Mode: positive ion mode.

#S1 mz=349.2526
67.0551 ... 43 C5H7+; 81.0706 ... 45 C6H9+; 91.0549 ... 59 C7H7+; 93.0704 ... 71 C7H9+; 95.0497 ... 40 C6H7O+; 105.0703 ... 100 C8H9+; 107.0860 ... 58 C8H11+; 119.0859 ... 92 C9H11+; 121.1016 ... 86 C9H13+; 131.0857 ... 52 C10H11+; 133.1014 ... 57 C10H13+; 145.1012 ... 55 C11H13+; 157.1018 ... 51 C12H13+ loss of C13H20O; 349.2523 ... 49 C25H33O+ (precursor)
Interpretation: The ion is C25H33O+. Energy setting: 27.5.
Ranked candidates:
  9% CC(C=O)=CC=CC=C(C)C=CC=C(C)C=CC1C(C)=CC(O)CC1(C)C as [M+H-H2O]+
  4% CC(C=O)=CC=CC=C(C)C=CC=C(C)C=CC1C(C)=CC=CC1(C)C as [M+H]+ (in silico)
  3% CC(C)=CC=CC(C)=CC=CC(C)=CC=CC=C(C)C=CC=C(C)C=O as [M+H]+ (in silico)
  84% something else

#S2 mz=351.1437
55.0187 ... 8 C3H3O+; 55.0551 ... 9 C4H7+; 67.0551 ... 9 C5H7+; 79.0549 ... 14 C6H7+; 81.0707 ... 10 C6H9+; 91.0548 ... 16 C7H7+; 105.0704 ... 11 C8H9+; 117.0701 ... 8 C9H9+; 189.0547 ... 9 C11H9O3+ loss of C7H14O4; 221.0446 ... 12 C11H9O5+ loss of C7H14O2; 233.1170 ... 7 C14H17O3+ loss of C4H6O4; 287.1285 ... 14 C17H19O4+ loss of CH2O2 + H2O; 315.1229 ... 21 C18H19O5+ loss of 2 H2O; 333.1332 ... 100 C18H21O6+ loss of H2O
Interpretation: C18H23O7+; most likely C18H22O7 as [M+H]+. No structure assigned. Energy setting: 27.5.

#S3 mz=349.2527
81.0706 ... 58 C6H9+; 91.0547 ... 50 C7H7+; 93.0706 ... 60 C7H9+; 95.0862 ... 56 C7H11+; 105.0704 ... 100 C8H9+; 107.0860 ... 48 C8H11+; 109.1016 ... 46 C8H13+; 119.0859 ... 82 C9H11+; 121.1016 ... 76 C9H13+; 131.0859 ... 42 C10H11+; 133.1015 ... 52 C10H13+; 145.1014 ... 61 C11H13+; 157.1014 ... 52 C12H13+ loss of C13H20O; 349.2525 ... 75 C25H33O+ (precursor)
Interpretation: The ion is C25H33O+. Energy setting: 27.5.
Ranked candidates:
  9% CC(C=O)=CC=CC=C(C)C=CC=C(C)C=CC1C(C)=CC(O)CC1(C)C as [M+H-H2O]+
  4% CC(C=O)=CC=CC=C(C)C=CC=C(C)C=CC1C(C)=CC=CC1(C)C as [M+H]+ (in silico)
  3% CC(C)=CC=CC(C)=CC=CC(C)=CC=CC=C(C)C=CC=C(C)C=O as [M+H]+ (in silico)
  84% something else

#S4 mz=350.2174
81.0706 ... 24 C6H9+; 85.0290 ... 18 C4H5O2+; 86.0970 ... 20; 93.0704 ... 49 C7H9+; 95.0861 ... 37 C7H11+; 97.0655 ... 20 C6H9O+; 107.0860 ... 68 C8H11+; 109.1016 ... 30 C8H13+; 123.0444 ... 31 C7H7O2+; 124.0759 ... 23; 135.1170 ... 100 C10H15+; 153.1274 ... 45 C10H17O+ loss of C6H15NO6; 171.1381 ... 47 C10H19O2+ loss of C6H13NO5; 246.1127 ... 26
Interpretation: The ion is C16H32NO7+. Energy setting: 27.5.

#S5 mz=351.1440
55.0188 ... 8 C3H3O+; 55.0552 ... 9 C4H7+; 67.0550 ... 10 C5H7+; 79.0549 ... 13 C6H7+; 81.0705 ... 10 C6H9+; 91.0548 ... 13 C7H7+; 93.0705 ... 10 C7H9+; 105.0703 ... 16 C8H9+; 117.0702 ... 8 C9H9+; 133.1012 ... 8 C10H13+; 221.0449 ... 12 C11H9O5+ loss of C7H14O2; 287.1276 ... 13 C17H19O4+ loss of CH2O2 + H2O; 315.1224 ... 22; 333.1331 ... 100 C18H21O6+ loss of H2O
Interpretation: C18H23O7+; most likely C18H22O7 as [M+H]+. No structure assigned. Energy setting: 27.5.

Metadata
Source given for the study: Raphanus sativus
Acquired on: Q Exactive
Project: Reference metabolome of Raphanus sativus, several tissues, redundant spectra removed
